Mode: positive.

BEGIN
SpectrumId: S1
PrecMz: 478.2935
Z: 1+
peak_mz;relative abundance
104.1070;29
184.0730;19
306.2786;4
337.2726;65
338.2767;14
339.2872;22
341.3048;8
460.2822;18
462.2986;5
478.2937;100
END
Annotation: The ion is C23H45NO7P+. Confidence 0.98. Observed at 340 s. Energy setting: 20.

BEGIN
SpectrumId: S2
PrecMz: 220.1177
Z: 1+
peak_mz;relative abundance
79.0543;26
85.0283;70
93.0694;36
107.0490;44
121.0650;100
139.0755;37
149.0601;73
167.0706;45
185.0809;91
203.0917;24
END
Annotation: C9H18NO5+; most likely C9H14O5 as [M+NH4]+. No structure assigned. Confidence 0.98. Observed at 287 s. Energy setting: 20.

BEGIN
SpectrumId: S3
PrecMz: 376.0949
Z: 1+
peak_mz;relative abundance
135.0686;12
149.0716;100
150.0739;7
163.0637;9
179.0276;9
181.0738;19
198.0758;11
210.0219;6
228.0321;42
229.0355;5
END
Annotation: [M+H]+ of C17H17N3O5S; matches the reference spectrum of COc1ccc2[nH]c(S(=O)Cc3ncc(C(=O)O)c(OC)c3C)nc2c1. Observed at 323 s. Energy setting: 20.

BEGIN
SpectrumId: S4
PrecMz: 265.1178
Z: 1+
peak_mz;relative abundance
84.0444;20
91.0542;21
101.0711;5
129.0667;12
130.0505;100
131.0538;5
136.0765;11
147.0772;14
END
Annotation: Putatively Phenylacetylglutamine (C13H16N2O4, [M+H]+): NC(=O)CCC(NC(=O)Cc1ccccc1)C(=O)O Isomers are not excluded. Observed at 334 s. Energy setting: 20.

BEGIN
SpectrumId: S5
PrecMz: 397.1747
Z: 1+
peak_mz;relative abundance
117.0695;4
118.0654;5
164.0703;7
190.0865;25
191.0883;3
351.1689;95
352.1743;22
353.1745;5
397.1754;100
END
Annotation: Benazeprilat, O=C(O)CN1C(=O)C(NC(CCc2ccccc2)C(=O)O)CCc2ccccc21 or a close isomer (C22H24N2O5, [M+H]+). Confidence 0.99. Observed at 352 s. Energy setting: 20.
Structure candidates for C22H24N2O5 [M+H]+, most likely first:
  Benazeprilat, O=C(O)CN1C(=O)C(NC(CCc2ccccc2)C(=O)O)CCc2ccccc21: 99%
  other: 1%

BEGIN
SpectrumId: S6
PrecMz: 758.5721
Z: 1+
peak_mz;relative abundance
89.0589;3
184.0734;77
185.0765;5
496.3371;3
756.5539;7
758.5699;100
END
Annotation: Lipid: PC 34:2 (C42H80NO8P, [M+H]+). Sum composition; the individual chains are not resolved. Observed at 354 s. Energy setting: 20.

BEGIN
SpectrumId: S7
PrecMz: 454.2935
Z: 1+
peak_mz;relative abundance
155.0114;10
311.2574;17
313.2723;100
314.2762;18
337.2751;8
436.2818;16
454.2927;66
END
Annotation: Level 3: LPE 16:0 | C21H44NO7P | [M+H]+. Branching and the place of the chain on the backbone are not determined. Observed at 341 s. Energy setting: 20.

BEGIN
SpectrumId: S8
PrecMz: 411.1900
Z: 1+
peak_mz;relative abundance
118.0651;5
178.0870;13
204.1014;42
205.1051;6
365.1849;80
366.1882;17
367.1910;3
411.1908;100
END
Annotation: C23H27N2O5+; most likely C23H26N2O5 as [M+H]+. No structure assigned. Confidence 1.00. Observed at 335 s. Energy setting: 20.
Structure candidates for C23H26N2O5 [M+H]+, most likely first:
  COC(=O)CN1C(=O)C(NC(CCc2ccccc2)C(=O)O)CCc2ccccc21 (in silico): 20%
  O=C(O)CN1C(=O)C(NC(CCc2ccccc2)C(=O)O)CCCc2ccccc21: 7%
  other: 73%

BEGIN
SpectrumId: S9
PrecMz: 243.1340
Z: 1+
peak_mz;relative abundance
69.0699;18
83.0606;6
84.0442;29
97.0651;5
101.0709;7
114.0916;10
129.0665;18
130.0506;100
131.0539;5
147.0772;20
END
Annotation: C11H19N2O4+; most likely C11H18N2O4 as [M+H]+. No structure assigned. Confidence 0.74. Observed at 325 s. Energy setting: 20.

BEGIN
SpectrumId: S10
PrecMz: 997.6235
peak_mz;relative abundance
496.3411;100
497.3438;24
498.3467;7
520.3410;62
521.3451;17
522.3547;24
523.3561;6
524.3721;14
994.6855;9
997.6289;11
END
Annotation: Unassigned. Observed at 341 s. Energy setting: 20.

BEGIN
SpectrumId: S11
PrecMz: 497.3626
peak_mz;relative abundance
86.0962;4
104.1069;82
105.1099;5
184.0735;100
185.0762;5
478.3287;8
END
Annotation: Not annotated. Observed at 290 s. Energy setting: 20.

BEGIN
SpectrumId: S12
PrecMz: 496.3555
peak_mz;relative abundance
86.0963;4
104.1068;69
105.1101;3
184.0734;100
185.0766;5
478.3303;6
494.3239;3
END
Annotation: No confident match or formula. Observed at 363 s. Energy setting: 20.

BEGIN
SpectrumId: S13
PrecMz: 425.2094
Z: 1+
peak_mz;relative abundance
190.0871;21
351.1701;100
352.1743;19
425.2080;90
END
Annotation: benazepril, CCOC(=O)C(CCc1ccccc1)NC1CCc2ccccc2N(CC(=O)O)C1=O or a close isomer (C24H28N2O5, [M+H]+). Class: Carboxylic acids and derivatives. Confidence 1.00. Observed at 328 s. Energy setting: 20.
Structure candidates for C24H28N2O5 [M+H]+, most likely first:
  benazepril, CCOC(=O)C(CCc1ccccc1)NC1CCc2ccccc2N(CC(=O)O)C1=O: 44%
  other: 56%

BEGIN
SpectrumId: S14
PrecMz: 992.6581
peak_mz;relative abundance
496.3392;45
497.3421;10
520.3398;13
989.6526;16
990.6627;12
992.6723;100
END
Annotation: No annotation. Observed at 351 s. Energy setting: 20.

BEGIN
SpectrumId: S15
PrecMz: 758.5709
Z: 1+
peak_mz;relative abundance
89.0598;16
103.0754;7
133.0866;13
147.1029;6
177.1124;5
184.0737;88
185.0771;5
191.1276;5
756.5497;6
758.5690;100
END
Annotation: PC 34:2, C42H80NO8P, [M+H]+; phosphatidylcholine by its class-specific fragments. Only the total of carbons and double bonds is known. Observed at 329 s. Energy setting: 20.

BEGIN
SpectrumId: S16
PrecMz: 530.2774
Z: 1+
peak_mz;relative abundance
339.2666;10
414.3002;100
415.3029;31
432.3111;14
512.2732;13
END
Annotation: C26H44NO8S+; most likely C26H43NO8S as [M+H]+. No structure assigned. Confidence 0.95. Observed at 293 s. Energy setting: 20.
Structure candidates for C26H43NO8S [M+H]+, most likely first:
  CC(CCC(=O)NCC(=O)O)C1CCC2C3C(O)CC4CC(OS(=O)(=O)O)CCC4(C)C3CCC12C: 10%
  glycochenodeoxycholic acid 7-sulfate, CC(CCC(=O)NCC(=O)O)C1CCC2C3C(OS(=O)(=O)O)CC4CC(O)CCC4(C)C3CCC12C: 3%
  glycodeoxycholic acid 3-sulfate, CC(CCC(=O)NCC(=O)O)C1CCC2C3CCC4CC(OS(=O)(=O)O)CCC4(C)C3CC(O)C12C: 3%
  other: 84%

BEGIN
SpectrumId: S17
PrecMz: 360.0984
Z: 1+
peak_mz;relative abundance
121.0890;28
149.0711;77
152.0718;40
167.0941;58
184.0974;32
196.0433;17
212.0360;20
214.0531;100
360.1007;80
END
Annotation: C17H18N3O4S+; most likely C17H17N3O4S as [M+H]+. No structure assigned. Confidence 0.95. Observed at 347 s. Energy setting: 20.

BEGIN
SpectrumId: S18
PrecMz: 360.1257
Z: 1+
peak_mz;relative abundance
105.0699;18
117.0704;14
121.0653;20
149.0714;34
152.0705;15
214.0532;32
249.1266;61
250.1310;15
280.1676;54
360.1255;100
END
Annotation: C19H22NO4S+; most likely C19H21NO4S as [M+H]+. No structure assigned. Class: Dibenzocycloheptenes. Confidence 0.94. Observed at 353 s. Energy setting: 20.
Structure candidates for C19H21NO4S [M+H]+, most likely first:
  CNCCC=C1c2ccccc2CCc2ccc(OS(=O)(=O)O)cc21 (in silico): 13%
  CNCCC=C1c2ccccc2CCc2cc(OS(=O)(=O)O)ccc21 (in silico): 7%
  other: 80%

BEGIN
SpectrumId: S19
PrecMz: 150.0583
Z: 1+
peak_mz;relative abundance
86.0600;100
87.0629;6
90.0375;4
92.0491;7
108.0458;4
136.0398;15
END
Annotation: C5H12NO2S+; most likely C5H11NO2S as [M+H]+. No structure assigned. Confidence 0.98. Observed at 264 s. Energy setting: 20.

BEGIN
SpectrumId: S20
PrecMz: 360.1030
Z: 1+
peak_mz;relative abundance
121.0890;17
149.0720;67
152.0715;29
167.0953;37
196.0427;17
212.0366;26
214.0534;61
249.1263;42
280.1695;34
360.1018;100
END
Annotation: C17H18N3O4S+; most likely C17H17N3O4S as [M+H]+. No structure assigned. Class: Benzimidazoles. Confidence 0.91. Observed at 350 s. Energy setting: 20.

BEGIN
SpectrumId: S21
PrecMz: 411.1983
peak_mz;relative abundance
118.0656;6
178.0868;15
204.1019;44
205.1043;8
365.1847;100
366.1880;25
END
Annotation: No confident match or formula. Observed at 273 s. Energy setting: 20.

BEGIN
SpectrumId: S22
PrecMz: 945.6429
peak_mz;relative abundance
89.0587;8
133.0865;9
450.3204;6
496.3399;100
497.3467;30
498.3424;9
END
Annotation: Unassigned. Observed at 318 s. Energy setting: 20.

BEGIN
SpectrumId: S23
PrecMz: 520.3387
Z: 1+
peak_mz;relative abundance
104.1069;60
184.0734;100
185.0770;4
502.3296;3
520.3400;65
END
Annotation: [M+H]+ of LPC 18:2, C26H50NO7P (rule-based lipid annotation). Double-bond position and branching are not determined. Observed at 335 s. Energy setting: 20.

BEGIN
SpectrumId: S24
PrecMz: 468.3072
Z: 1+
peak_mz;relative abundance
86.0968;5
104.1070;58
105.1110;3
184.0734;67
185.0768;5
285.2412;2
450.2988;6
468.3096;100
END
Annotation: lysophosphatidylcholine; LPC 14:0; C22H46NO7P; [M+H]+. Observed at 339 s. Energy setting: 20.

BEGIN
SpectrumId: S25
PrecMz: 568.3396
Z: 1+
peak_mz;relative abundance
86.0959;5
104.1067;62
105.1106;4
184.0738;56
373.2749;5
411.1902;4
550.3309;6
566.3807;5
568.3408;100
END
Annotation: Level 3: LPC 22:6 | C30H50NO7P | [M+H]+. Observed at 337 s. Energy setting: 20.

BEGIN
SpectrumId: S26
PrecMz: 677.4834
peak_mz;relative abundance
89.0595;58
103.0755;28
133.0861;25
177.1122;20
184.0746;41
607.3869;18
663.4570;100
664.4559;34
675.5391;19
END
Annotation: Unknown. Observed at 286 s. Energy setting: 20.

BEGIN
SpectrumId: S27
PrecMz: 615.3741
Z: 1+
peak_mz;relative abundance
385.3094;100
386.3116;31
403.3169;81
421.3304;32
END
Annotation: C32H55O11+; most likely C32H54O11 as [M+H]+. No structure assigned. Class: Steroids and steroid derivatives. Confidence 0.92. Observed at 361 s. Energy setting: 20.

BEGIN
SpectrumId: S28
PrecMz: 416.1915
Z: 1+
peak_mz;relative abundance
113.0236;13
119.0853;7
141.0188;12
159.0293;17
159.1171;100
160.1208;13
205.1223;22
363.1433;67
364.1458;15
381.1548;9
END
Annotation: C19H30NO9+; most likely C19H26O9 as [M+NH4]+. No structure assigned. Confidence 0.97. Observed at 332 s. Energy setting: 20.

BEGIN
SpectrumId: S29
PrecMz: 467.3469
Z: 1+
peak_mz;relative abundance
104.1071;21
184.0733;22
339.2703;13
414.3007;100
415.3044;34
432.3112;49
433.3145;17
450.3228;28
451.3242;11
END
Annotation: Glycoursodeoxycholic acid, CC(CCC(=O)NCC(=O)O)C1CCC2C3C(O)CC4CC(O)CCC4(C)C3CCC12C or a close isomer (C26H43NO5, [M+NH4]+). Confidence 0.99. Observed at 322 s. Energy setting: 20.
Structure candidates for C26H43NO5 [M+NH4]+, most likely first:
  glycodeoxycholic acid, CC(CCC(=O)NCC(=O)O)C1CCC2C3CCC4CC(O)CCC4(C)C3CC(O)C12C: 30%
  Glycohyodeoxycholic acid, CC(CCC(=O)NCC(=O)O)C1CCC2C3CC(O)C4CC(O)CCC4(C)C3CCC12C: 16%
  Glycoursodeoxycholic acid, CC(CCC(=O)NCC(=O)O)C1CCC2C3C(O)CC4CC(O)CCC4(C)C3CCC12C: 6%
  other: 48%

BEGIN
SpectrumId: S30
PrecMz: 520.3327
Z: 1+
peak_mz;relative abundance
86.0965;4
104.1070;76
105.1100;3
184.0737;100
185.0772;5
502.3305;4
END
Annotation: C26H51NO7P+; most likely C26H50NO7P as [M+H]+. No structure assigned. Confidence 0.97. Observed at 362 s. Energy setting: 20.

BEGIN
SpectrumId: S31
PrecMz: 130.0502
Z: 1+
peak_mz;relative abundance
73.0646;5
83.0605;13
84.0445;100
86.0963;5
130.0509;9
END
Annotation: The ion is C5H8NO3+. Possibly formed in the source. Confidence 0.96. Observed at 338 s. Energy setting: 20.

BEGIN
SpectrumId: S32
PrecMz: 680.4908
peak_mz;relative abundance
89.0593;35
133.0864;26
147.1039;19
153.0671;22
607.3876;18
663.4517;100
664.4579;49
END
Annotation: Unassigned. Observed at 285 s. Energy setting: 20.

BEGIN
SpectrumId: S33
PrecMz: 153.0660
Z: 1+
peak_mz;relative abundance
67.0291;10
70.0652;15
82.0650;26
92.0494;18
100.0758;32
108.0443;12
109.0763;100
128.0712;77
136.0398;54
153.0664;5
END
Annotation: The ion is C7H9N2O2+. Confidence 1.00. Observed at 267 s. Energy setting: 20.

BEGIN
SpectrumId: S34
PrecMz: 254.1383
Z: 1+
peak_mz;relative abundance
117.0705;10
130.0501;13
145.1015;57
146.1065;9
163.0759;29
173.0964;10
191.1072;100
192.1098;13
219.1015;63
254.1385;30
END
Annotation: Best structure, with high confidence: Ibuprofen carboxy acid, CC(Cc1ccc(C(C)C(=O)O)cc1)C(=O)O (C13H16O4, [M+NH4]+). Confidence 0.90. Observed at 296 s. Energy setting: 20.
Structure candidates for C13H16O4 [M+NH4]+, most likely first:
  Ibuprofen carboxy acid, CC(Cc1ccc(C(C)C(=O)O)cc1)C(=O)O: 90%
  other: 10%

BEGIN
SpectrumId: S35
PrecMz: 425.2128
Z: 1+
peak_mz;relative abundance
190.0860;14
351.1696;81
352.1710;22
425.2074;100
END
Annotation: benazepril, CCOC(=O)C(CCc1ccccc1)NC1CCc2ccccc2N(CC(=O)O)C1=O or a close isomer (C24H28N2O5, [M+H]+). Confidence 1.00. Observed at 298 s. Energy setting: 20.
Structure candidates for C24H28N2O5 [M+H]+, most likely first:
  benazepril, CCOC(=O)C(CCc1ccccc1)NC1CCc2ccccc2N(CC(=O)O)C1=O: 44%
  other: 56%

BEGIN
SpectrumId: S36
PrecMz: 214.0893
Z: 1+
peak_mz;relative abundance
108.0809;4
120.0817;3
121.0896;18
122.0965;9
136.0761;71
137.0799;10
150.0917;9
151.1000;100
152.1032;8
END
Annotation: C10H16NO2S+; most likely C10H15NO2S as [M+H]+. No structure assigned. Confidence 0.97. Observed at 332 s. Energy setting: 20.
Structure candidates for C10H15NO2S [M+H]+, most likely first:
  4-methoxy-3,5-dimethyl-2-(methylsulfinylmethyl)pyridine, COc1c(C)cnc(CS(C)=O)c1C: 45%
  other: 55%

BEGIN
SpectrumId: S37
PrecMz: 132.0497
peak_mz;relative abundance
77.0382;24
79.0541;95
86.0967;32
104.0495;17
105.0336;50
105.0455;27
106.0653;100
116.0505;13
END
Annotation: No annotation. Observed at 265 s. Energy setting: 20.

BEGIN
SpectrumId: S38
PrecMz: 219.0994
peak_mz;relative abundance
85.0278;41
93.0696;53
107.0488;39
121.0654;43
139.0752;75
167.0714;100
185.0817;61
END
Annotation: Unknown. Observed at 315 s. Energy setting: 20.

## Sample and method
Organism or sample type: Homo sapiens
Acquired on: Bruker Impact II QqTOF
Preparation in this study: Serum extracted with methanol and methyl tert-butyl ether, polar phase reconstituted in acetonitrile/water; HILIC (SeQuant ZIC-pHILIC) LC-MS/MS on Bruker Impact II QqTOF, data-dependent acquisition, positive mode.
Clinical group: compensated NAFLD-related cirrhosis
Material: serum
Method: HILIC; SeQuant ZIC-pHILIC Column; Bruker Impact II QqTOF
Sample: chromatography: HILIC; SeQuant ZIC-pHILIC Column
Data set: Cirrhosis-related metabolomics study
